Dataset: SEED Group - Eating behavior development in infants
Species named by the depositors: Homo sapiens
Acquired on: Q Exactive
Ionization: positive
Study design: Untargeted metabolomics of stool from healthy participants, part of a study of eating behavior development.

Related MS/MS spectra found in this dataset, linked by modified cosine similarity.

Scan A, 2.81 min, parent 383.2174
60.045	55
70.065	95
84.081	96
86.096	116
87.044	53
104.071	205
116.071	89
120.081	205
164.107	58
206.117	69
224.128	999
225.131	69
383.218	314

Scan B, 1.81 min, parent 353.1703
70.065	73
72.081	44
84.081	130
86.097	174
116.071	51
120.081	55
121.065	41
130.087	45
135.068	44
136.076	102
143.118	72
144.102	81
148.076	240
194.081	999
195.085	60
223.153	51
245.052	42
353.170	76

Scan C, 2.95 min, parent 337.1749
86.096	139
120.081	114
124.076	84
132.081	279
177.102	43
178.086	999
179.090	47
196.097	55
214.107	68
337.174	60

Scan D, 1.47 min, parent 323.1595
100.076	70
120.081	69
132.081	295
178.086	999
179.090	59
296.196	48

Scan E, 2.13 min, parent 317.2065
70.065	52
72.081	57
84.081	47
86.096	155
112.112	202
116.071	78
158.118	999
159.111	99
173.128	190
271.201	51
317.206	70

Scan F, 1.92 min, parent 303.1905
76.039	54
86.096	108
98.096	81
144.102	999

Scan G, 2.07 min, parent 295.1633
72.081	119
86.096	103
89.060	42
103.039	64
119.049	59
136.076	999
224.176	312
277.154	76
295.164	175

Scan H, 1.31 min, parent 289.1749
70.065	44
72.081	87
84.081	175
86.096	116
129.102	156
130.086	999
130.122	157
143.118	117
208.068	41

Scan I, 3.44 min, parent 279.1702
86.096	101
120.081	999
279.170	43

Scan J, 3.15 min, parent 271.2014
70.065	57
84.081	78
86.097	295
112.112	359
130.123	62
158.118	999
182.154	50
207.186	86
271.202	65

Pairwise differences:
C = I +C2H2O2 (58.005)
E = I +H6O2 (38.036)
G = I +O (15.993)
C = D +CH2 (14.015)
C = H +C4 (48.000)
B = C +O (15.995)
A = C +C2H6O (46.043)
E = J +CH2O2 (46.005)
F = H +CH2 (14.016)

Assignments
I: [M+H]+, C15H22N2O3, CC(C)CC(NC(=O)C(N)Cc1ccccc1)C(=O)O, H-Phe-Leu-OH [level 2] The isomer Phenylalanylisoleucine (CCC(C)C(NC(=O)C(N)Cc1ccccc1)C(=O)O) fits about as well. Class: Organic acids and derivatives / Carboxylic acids and derivatives.
C: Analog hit: H-Tyr-Leu-OH | CC(C)CC(NC(=O)C(N)Cc1ccc(O)cc1)C(=O)O | [M+H]+ | delta +42.0106 | +C2H2O. (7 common, 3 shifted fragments) So [M+H]+ of C17H24N2O5. The formula is firmer than the structure.
E: Likely formula C15H28N2O5 ([M+H]+, ion C15H29N2O5+). Class: Carboxylic acids and derivatives.
G: Likely formula C15H22N2O4 ([M+H]+, ion C15H23N2O4+). Class: Carboxylic acids and derivatives.
D: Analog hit: Phenylalanylvaline | CC(C)C(NC(=O)C(N)Cc1ccccc1)C(=O)O | [M+H]+ | delta +58.0055 | +C2H2O2. (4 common, 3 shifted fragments) Formula C16H22N2O5, [M+H]+. The formula is firmer than the structure.
H: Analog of ValylIsoleucine (CCC(C)C(NC(=O)C(N)C(C)C)C(=O)O); mass difference +58.0055, +C2H2O2. (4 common, 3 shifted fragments) Formula C13H24N2O5, [M+H]+. The formula is firmer than the structure.
B: Likely formula C17H24N2O6 ([M+H]+, ion C17H25N2O6+). Class: Carboxylic acids and derivatives.
A: Likely formula C19H30N2O6 ([M+H]+, ion C19H31N2O6+). Class: Carboxylic acids and derivatives.
J: Likely formula C14H26N2O3 ([M+H]+, ion C14H27N2O3+). Class: Carboxylic acids and derivatives.
F: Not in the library, but it fragments like H-Leu-Ile-OH (CCC(C)C(NC(=O)C(N)CC(C)C)C(=O)O) offset by +58.0055 = +C2H2O2. 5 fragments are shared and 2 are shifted. Ion C14H27N2O5+, neutral C14H26N2O5. The link is tentative.
